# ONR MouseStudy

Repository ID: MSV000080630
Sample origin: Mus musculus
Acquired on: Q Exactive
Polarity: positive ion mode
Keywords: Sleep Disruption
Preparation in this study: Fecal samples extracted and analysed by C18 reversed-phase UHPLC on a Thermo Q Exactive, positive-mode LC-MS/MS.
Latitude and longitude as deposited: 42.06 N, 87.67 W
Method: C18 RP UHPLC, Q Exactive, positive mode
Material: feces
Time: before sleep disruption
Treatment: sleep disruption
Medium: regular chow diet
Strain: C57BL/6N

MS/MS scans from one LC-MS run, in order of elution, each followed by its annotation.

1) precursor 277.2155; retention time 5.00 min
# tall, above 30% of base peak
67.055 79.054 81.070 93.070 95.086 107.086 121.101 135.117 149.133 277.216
Ion formula C18H29O2+; adduct and structure open.
Peaks:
- 67.055: C5H7+
- 79.054: C6H7+
- 81.070: C6H9+
- 93.070: C7H9+
- 95.086: C7H11+
- 107.086: C8H11+
- 135.117: C10H15+
- 149.133: C11H17+
- 277.216: C18H29O2+ (precursor)

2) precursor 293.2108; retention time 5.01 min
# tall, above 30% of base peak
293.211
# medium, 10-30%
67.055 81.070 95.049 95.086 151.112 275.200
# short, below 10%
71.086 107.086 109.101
Ion formula C18H29O3+; adduct and structure open. Likely class: Fatty Acyls.
Peaks:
- 67.055: C5H7+
- 71.086: C5H11+
- 81.070: C6H9+
- 95.049: C6H7O+
- 95.086: C7H11+
- 107.086: C8H11+
- 109.101: C8H13+
- 151.112: C10H15O+
- 275.200: C18H27O2+ loss of H2O
- 293.211: C18H29O3+ (precursor)

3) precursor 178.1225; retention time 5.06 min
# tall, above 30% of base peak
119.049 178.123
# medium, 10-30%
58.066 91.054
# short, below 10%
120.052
Ion formula C11H16NO+; adduct and structure open. Likely class: Benzene and substituted derivatives.
Candidates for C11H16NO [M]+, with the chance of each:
- 0.34 (3-formylphenyl)methyl-trimethylazanium, C[N+](C)(C)Cc1cccc(C=O)c1
- 0.27 (2-formylphenyl)methyl-trimethylazanium, C[N+](C)(C)Cc1ccccc1C=O
- 0.16 trimethyl(phenacyl)azanium, C[N+](C)(C)CC(=O)c1ccccc1
- 0.04 (4-formylphenyl)methyl-trimethylazanium, C[N+](C)(C)Cc1ccc(C=O)cc1
- 0.19 other
Peaks:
- 58.066: C3H8N+
- 91.054: C7H7+ loss of C4H9NO
- 119.049: C8H7O+ loss of C3H9N
- 178.123: C11H16NO+ (precursor)

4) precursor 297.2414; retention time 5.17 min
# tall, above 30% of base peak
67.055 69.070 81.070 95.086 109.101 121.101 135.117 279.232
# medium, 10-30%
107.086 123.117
Ion formula C18H33O3+; adduct and structure open.
Peaks:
- 67.055: C5H7+
- 69.070: C5H9+
- 81.070: C6H9+
- 95.086: C7H11+
- 107.086: C8H11+
- 109.101: C8H13+
- 123.117: C9H15+
- 135.117: C10H15+
- 279.232: C18H31O2+ loss of H2O

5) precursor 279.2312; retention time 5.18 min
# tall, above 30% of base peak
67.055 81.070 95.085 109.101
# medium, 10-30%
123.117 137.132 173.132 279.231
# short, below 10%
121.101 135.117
Ion formula C18H31O2+; adduct and structure open.
Peaks:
- 67.055: C5H7+
- 81.070: C6H9+
- 95.085: C7H11+
- 109.101: C8H13+
- 123.117: C9H15+
- 135.117: C10H15+
- 137.132: C10H17+
- 279.231: C18H31O2+ (precursor)

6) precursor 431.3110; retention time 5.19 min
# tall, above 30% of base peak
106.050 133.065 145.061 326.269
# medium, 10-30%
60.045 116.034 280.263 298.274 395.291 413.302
Likely formula C22H42N2O6 ([M+H]+, ion C22H43N2O6+). Likely class: Carboxylic acids and derivatives.
Candidates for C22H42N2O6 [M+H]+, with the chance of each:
- 0.30 N-3-hydroxy-13-methyl-hexadecanoyl glycyl-serine, CC(C)CCCCCCCCCCCC(O)CC(=O)NCC(=O)NC(CO)C(=O)O
- 0.03 CCCCCCCCCCCCCCC(O)CC(=O)NCC(=O)NC(CO)C(=O)O (in silico)
- 0.03 CCCC(C)CCCCCCCCCC(O)CC(=O)NCC(=O)NC(CO)C(=O)O
- 0.64 other
Peaks:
- 60.045: C2H6NO+
- 106.050: C3H8NO3+
- 116.034: C4H6NO3+
- 133.065: C9H9O+
- 145.061: C5H9N2O3+
- 280.263: C18H34NO+
- 298.274: C18H36NO2+
- 326.269: C19H36NO3+
- 395.291: C22H39N2O4+ loss of 2 H2O
- 413.302: C22H41N2O5+ loss of H2O

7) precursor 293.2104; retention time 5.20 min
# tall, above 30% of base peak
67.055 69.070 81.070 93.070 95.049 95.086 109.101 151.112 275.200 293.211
Ion formula C18H29O3+; adduct and structure open. Likely class: Fatty Acyls.
Peaks:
- 67.055: C5H7+
- 69.070: C5H9+
- 81.070: C6H9+
- 93.070: C7H9+
- 95.049: C6H7O+
- 95.086: C7H11+
- 109.101: C8H13+
- 151.112: C10H15O+
- 275.200: C18H27O2+ loss of H2O
- 293.211: C18H29O3+ (precursor)

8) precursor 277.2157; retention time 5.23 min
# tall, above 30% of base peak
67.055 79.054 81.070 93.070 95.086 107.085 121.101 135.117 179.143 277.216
Ion formula C18H29O2+; adduct and structure open.
Peaks:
- 67.055: C5H7+
- 79.054: C6H7+
- 81.070: C6H9+
- 93.070: C7H9+
- 95.086: C7H11+
- 107.085: C8H11+
- 135.117: C10H15+
- 179.143: C12H19O+ loss of C6H10O
- 277.216: C18H29O2+ (precursor)

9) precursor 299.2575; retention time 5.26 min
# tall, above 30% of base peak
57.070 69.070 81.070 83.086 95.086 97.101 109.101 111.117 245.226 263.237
Ion formula C18H35O3+; adduct and structure open.
Peaks:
- 57.070: C4H9+
- 69.070: C5H9+
- 81.070: C6H9+
- 83.086: C6H11+
- 95.086: C7H11+
- 97.101: C7H13+
- 109.101: C8H13+
- 111.117: C8H15+
- 245.226: C18H29+ loss of 3 H2O
- 263.237: C18H31O+ loss of 2 H2O

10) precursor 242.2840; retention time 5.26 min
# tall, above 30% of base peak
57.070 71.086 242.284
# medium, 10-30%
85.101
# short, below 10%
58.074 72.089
Ion formula C16H36N+; adduct and structure open.
Peaks:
- 57.070: C4H9+
- 71.086: C5H11+
- 85.101: C6H13+
- 242.284: C16H36N+ (precursor)

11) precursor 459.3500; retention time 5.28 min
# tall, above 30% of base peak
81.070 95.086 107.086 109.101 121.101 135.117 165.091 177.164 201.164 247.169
Likely formula C29H46O4 ([M+H]+, ion C29H47O4+). Likely class: Prenol lipids.
Peaks:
- 81.070: C6H9+
- 95.086: C7H11+
- 107.086: C8H11+
- 109.101: C8H13+
- 135.117: C10H15+
- 165.091: C10H13O2+
- 177.164: C13H21+
- 201.164: C15H21+
- 247.169: C16H23O2+

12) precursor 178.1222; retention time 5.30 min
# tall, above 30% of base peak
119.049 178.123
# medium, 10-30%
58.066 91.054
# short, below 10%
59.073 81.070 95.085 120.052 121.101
Ion formula C11H16NO+; adduct and structure open.
Candidates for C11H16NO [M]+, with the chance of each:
- 0.34 (3-formylphenyl)methyl-trimethylazanium, C[N+](C)(C)Cc1cccc(C=O)c1
- 0.27 (2-formylphenyl)methyl-trimethylazanium, C[N+](C)(C)Cc1ccccc1C=O
- 0.16 trimethyl(phenacyl)azanium, C[N+](C)(C)CC(=O)c1ccccc1
- 0.04 (4-formylphenyl)methyl-trimethylazanium, C[N+](C)(C)Cc1ccc(C=O)cc1
- 0.19 other
Peaks:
- 58.066: C3H8N+
- 81.070: C6H9+ loss of C5H7NO
- 91.054: C7H7+ loss of C4H9NO
- 95.085: C7H11+ loss of C4H5NO
- 119.049: C8H7O+ loss of C3H9N
- 178.123: C11H16NO+ (precursor)

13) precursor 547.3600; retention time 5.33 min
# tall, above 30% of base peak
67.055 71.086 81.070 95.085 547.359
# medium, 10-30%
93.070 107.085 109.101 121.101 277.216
Ion formula C30H52NaO7+; adduct and structure open. This ion alone may not settle the call.
Peaks:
- 67.055: C5H7+
- 71.086: C5H11+
- 81.070: C6H9+
- 93.070: C7H9+
- 95.085: C7H11+
- 107.085: C8H11+
- 109.101: C8H13+
- 277.216: C18H29O2+
- 547.359: C30H52NaO7+ (precursor)

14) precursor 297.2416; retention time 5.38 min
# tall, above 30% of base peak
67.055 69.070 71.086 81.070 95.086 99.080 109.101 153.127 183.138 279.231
Ion formula C18H33O3+; adduct and structure open.
Peaks:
- 67.055: C5H7+
- 69.070: C5H9+
- 71.086: C5H11+
- 81.070: C6H9+
- 95.086: C7H11+
- 99.080: C6H11O+
- 109.101: C8H13+
- 153.127: C10H17O+
- 183.138: C11H19O2+
- 279.231: C18H31O2+ loss of H2O

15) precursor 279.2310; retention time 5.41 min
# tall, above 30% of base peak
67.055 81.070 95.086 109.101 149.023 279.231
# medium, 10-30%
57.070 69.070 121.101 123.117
Ion formula C18H31O2+; adduct and structure open. Likely class: Fatty Acyls.
Peaks:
- 57.070: C4H9+
- 67.055: C5H7+
- 69.070: C5H9+
- 81.070: C6H9+
- 95.086: C7H11+
- 109.101: C8H13+
- 123.117: C9H15+
- 279.231: C18H31O2+ (precursor)

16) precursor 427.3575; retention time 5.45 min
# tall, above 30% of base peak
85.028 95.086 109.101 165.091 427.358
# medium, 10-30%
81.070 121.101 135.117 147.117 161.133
Tentative composition C29H47O2+.
Peaks:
- 81.070: C6H9+
- 85.028: C4H5O2+
- 95.086: C7H11+
- 109.101: C8H13+
- 135.117: C10H15+
- 147.117: C11H15+
- 161.133: C12H17+
- 165.091: C10H13O2+
- 427.358: C29H47O2+ (precursor)

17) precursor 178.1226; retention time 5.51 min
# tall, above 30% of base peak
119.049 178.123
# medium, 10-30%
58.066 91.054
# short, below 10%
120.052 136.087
Ion formula C11H16NO+; adduct and structure open. Likely class: Benzene and substituted derivatives.
Candidates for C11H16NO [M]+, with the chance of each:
- 0.34 (3-formylphenyl)methyl-trimethylazanium, C[N+](C)(C)Cc1cccc(C=O)c1
- 0.27 (2-formylphenyl)methyl-trimethylazanium, C[N+](C)(C)Cc1ccccc1C=O
- 0.16 trimethyl(phenacyl)azanium, C[N+](C)(C)CC(=O)c1ccccc1
- 0.04 (4-formylphenyl)methyl-trimethylazanium, C[N+](C)(C)Cc1ccc(C=O)cc1
- 0.19 other
Peaks:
- 58.066: C3H8N+
- 91.054: C7H7+ loss of C4H9NO
- 119.049: C8H7O+ loss of C3H9N
- 178.123: C11H16NO+ (precursor)

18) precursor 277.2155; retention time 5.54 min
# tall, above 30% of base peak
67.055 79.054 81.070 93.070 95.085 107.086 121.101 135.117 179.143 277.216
Ion formula C18H29O2+; adduct and structure open. Possibly formed in the source.
Peaks:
- 67.055: C5H7+
- 79.054: C6H7+
- 81.070: C6H9+
- 93.070: C7H9+
- 95.085: C7H11+
- 107.086: C8H11+
- 135.117: C10H15+
- 179.143: C12H19O+ loss of C6H10O
- 277.216: C18H29O2+ (precursor)

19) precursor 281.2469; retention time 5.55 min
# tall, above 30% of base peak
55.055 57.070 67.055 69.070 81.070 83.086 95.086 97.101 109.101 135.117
Ion formula C18H33O2+; adduct and structure open. Likely class: Fatty Acyls.
Peaks:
- 55.055: C4H7+
- 57.070: C4H9+
- 67.055: C5H7+
- 69.070: C5H9+
- 81.070: C6H9+
- 83.086: C6H11+
- 95.086: C7H11+
- 97.101: C7H13+
- 109.101: C8H13+
- 135.117: C10H15+

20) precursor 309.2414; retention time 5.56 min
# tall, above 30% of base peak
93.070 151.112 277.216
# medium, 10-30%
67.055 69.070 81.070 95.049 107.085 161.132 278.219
Ion formula C19H33O3+; adduct and structure open. Likely class: Fatty Acyls.
Peaks:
- 67.055: C5H7+
- 69.070: C5H9+
- 81.070: C6H9+
- 93.070: C7H9+
- 95.049: C6H7O+
- 107.085: C8H11+
- 151.112: C10H15O+
- 161.132: C12H17+
- 277.216: C18H29O2+ loss of CH4O
